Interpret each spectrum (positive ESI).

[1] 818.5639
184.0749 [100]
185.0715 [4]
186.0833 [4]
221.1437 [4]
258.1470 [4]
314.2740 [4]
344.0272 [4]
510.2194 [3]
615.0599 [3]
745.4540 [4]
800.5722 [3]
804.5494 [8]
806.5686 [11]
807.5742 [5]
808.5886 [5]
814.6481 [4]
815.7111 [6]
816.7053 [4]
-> Best ion formula, uncertain: C47H81NO8P+. Likely class: Glycerophospholipids. (p = 0.80). RT 8.0 min.
Peak assignments: 804.5494 C46H79NO8P+ loss of CH2

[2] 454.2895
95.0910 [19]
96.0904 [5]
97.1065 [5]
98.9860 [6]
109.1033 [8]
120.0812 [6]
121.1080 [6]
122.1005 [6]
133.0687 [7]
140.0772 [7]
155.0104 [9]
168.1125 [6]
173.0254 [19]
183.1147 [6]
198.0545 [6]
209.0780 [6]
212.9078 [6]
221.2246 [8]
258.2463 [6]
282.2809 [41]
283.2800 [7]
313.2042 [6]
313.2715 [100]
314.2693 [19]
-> Fragments are those of a lysophosphatidylethanolamine. Mass fits LPE 16:0, C21H44NO7P, as [M+H]+. RT 6.6 min.
Peak assignments: 314.2693 C18H36NO3+ | 282.2809 C18H36NO+ | 183.1147 C7H20O3P+ | 155.0104 C3H8O5P+ | 120.0812 C8H10N+

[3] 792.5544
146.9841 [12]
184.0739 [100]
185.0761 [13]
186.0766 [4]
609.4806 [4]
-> Best ion formula, uncertain: C45H79NO8P+. RT 8.8 min.
Peak assignments: 146.9841 C4H4O4P+

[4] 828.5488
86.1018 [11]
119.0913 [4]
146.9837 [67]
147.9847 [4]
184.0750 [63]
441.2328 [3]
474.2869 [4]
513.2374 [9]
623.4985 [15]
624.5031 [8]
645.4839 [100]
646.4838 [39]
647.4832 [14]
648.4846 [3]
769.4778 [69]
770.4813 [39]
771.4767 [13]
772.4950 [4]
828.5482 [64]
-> The ion is C46H80NNaO8P+. Likely class: Glycerophospholipids. (p = 0.98). RT 7.9 min.
Peak assignments: 828.5482 C46H80NNaO8P+ precursor | 772.4950 C42H72NNaO8P+ loss of C4H8 | 771.4767 C42H71NNaO8P+• | 770.4813 C43H72NaO8P+• | 769.4778 C43H71NaO8P+ loss of C3H9N | 513.2374 C27H39NaO6P+ | 146.9837 C4H4O4P+

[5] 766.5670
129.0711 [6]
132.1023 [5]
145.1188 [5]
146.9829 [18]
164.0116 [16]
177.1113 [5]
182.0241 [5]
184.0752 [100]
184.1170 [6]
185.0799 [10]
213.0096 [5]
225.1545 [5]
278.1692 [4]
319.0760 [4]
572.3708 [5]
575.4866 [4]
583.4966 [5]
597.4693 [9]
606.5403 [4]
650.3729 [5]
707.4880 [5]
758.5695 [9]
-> The ion is C44H81NO7P+. Likely class: Glycerophospholipids. (p = 0.95). RT 10.5 min.
Peak assignments: 572.3708 C30H55NO7P+ | 164.0116 C4H7NO4P+ | 132.1023 C6H14NO2+ | 129.0711 C10H9+

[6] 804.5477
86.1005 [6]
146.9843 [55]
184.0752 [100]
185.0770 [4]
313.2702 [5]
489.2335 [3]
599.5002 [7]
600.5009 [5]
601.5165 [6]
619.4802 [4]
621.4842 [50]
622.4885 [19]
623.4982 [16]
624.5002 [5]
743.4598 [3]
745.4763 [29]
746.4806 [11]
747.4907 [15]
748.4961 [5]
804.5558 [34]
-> The ion is C44H80NNaO8P+. (p = 0.98). RT 10.0 min.
Peak assignments: 804.5558 C44H80NNaO8P+ precursor | 747.4907 C41H73NaO8P+ loss of C3H7N | 745.4763 C41H71NaO8P+ loss of C3H9N | 146.9843 C4H4O4P+

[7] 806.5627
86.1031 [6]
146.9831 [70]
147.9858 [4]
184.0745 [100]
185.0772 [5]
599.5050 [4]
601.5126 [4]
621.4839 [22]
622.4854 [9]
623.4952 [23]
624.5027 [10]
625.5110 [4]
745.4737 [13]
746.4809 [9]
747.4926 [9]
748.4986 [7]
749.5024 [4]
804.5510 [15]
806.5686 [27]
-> Ion C46H81NO8P+, likely [M+H]+ of C46H80NO8P; structure open. (p = 0.90). RT 10.2 min.
Peak assignments: 806.5686 C46H81NO8P+ precursor | 747.4926 C43H72O8P+ loss of C3H9N | 624.5027 C40H66NO4+ | 599.5050 C39H67O4+

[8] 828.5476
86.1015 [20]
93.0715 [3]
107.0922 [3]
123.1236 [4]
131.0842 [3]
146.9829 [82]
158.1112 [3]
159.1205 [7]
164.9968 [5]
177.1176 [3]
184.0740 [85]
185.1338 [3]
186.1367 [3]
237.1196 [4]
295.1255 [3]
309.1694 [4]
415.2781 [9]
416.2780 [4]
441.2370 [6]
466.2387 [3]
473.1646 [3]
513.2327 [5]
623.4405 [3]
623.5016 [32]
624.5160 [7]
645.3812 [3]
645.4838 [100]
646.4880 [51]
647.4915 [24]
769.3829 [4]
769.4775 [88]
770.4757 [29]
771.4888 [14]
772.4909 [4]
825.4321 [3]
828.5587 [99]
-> The ion is C46H80NNaO8P+. Likely class: Glycerophospholipids. (p = 0.98). RT 7.8 min.
Peak assignments: 828.5587 C46H80NNaO8P+ precursor | 771.4888 C43H73NaO8P+ loss of C3H7N | 770.4757 C42H70NNaO8P+ loss of C4H10 | 769.4775 C43H71NaO8P+ loss of C3H9N | 146.9829 C2H5NaO4P+

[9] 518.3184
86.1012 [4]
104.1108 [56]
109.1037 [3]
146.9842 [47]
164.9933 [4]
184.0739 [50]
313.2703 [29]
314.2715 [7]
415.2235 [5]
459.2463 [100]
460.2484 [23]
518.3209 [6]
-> Lipid LPC 16:0 (C24H50NO7P, [M+Na]+); chains and positions are not fixed. (p = 0.95). RT 6.6 min.
Peak assignments: 518.3209 C24H50NNaO7P+ precursor | 459.2463 C21H41NaO7P+ loss of C3H9N | 415.2235 C19H37NaO6P+ | 164.9933 C2H7NaO5P+ | 146.9842 C4H4O4P+

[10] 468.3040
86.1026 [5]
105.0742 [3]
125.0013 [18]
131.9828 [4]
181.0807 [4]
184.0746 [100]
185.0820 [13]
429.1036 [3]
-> The ion is C22H47NO7P+. Likely class: Glycerophospholipids. (p = 1.00). RT 5.9 min.
Peak assignments: 185.0820 C9H13O4+ | 125.0013 C2H6O4P+

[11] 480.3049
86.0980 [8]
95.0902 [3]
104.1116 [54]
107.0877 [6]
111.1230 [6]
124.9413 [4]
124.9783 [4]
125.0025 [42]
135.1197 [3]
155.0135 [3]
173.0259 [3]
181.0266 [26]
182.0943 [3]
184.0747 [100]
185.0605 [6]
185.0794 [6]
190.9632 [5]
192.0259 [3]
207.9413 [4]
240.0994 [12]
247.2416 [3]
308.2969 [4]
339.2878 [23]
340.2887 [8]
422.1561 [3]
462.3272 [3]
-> The ion is C23H47NO7P+. Likely class: Glycerophospholipids. (p = 1.00). RT 6.8 min.
Peak assignments: 339.2878 C21H39O3+ | 308.2969 C20H38NO+ | 240.0994 C8H19NO5P+ | 185.0605 C12H9O2+ | 181.0266 C5H10O5P+

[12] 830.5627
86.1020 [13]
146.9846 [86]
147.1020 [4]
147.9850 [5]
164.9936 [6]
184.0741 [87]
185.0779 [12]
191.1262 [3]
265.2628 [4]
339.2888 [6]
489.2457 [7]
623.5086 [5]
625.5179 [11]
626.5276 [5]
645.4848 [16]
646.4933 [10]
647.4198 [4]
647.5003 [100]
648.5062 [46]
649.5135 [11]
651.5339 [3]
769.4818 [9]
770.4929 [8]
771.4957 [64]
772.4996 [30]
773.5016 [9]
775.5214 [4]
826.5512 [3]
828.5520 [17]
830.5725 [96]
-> Lipid PC 38:5 (C46H82NO8P, [M+Na]+); chains and positions are not fixed. (p = 0.93). RT 9.4 min.
Peak assignments: 830.5725 C46H82NNaO8P+ precursor | 771.4957 C43H73NaO8P+ loss of C3H9N | 164.9936 C2H7NaO5P+ | 146.9846 C4H4O4P+

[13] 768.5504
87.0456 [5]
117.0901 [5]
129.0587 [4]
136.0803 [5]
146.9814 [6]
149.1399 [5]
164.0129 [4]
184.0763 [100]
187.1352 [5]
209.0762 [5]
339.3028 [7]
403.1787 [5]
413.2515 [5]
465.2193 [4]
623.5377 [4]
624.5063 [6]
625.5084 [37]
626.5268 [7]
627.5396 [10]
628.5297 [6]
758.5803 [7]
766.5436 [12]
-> Ion C43H79NO8P+, likely [M+H]+ of C43H78NO8P; structure open. Likely class: Glycerophospholipids. (p = 0.92). RT 8.2 min.
Peak assignments: 628.5297 C40H70NO4+ | 627.5396 C41H71O4+ | 626.5268 C37H73NO4P+ | 339.3028 C25H39+ | 117.0901 C6H13O2+

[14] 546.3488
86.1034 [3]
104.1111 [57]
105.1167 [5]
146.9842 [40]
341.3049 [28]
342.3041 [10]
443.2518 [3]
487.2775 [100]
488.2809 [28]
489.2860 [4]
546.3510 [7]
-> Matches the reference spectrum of LPC 18:0: C26H54NO7P, ion [M+Na]+. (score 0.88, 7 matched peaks). RT 7.2 min.
Peak assignments: 546.3510 C26H54NNaO7P+ precursor | 487.2775 C23H45NaO7P+ loss of C3H9N | 443.2518 C21H41NaO6P+ | 341.3049 C21H41O3+ | 146.9842 C4H4O4P+

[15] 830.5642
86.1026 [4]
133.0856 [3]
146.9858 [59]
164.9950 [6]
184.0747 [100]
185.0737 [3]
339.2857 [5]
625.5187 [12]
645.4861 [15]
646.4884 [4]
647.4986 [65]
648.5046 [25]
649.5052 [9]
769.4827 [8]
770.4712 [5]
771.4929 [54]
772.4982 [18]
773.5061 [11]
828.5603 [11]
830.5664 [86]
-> The ion is C46H82NNaO8P+. Likely class: Glycerophospholipids. (p = 0.94). RT 9.4 min.
Peak assignments: 773.5061 C43H75NaO8P+ loss of C3H7N | 771.4929 C43H73NaO8P+ loss of C3H9N | 339.2857 C19H40NaO3+

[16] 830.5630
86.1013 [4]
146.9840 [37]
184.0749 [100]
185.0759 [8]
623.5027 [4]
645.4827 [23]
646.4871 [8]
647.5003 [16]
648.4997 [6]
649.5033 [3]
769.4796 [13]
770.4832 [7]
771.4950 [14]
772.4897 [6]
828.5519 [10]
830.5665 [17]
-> The ion is C46H82NNaO8P+. Likely class: Glycerophospholipids. (p = 0.94). RT 9.3 min.
Peak assignments: 830.5665 C46H82NNaO8P+ precursor | 772.4897 C42H72NNaO8P+ loss of C4H10 | 771.4950 C43H73NaO8P+ loss of C3H9N | 146.9840 C4H4O4P+

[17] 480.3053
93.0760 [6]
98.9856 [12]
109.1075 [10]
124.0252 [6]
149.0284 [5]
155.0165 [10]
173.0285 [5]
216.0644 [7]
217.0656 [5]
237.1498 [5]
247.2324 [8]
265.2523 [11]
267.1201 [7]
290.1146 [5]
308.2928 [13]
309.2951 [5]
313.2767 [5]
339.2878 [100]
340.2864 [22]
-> Lipid: LPE 18:1 (C23H46NO7P, [M+H]+). RT 6.7 min.
Peak assignments: 340.2864 C20H38NO3+ | 339.2878 C21H39O3+ | 265.2523 C18H33O+ | 237.1498 C14H21O3+

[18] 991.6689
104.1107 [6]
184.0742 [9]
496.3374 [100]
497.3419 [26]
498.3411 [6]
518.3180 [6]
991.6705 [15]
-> The ion is C48H101N2O14P2+. Likely class: Glycerophospholipids. (p = 0.98). RT 6.6 min.

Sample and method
Species: Mus musculus
Instrument: maXis 4G
Material: esophagus
Extract: methanol-water (7:3)
Treatment: PLT bile acid gavage
Project: Bile acids gavage experiment
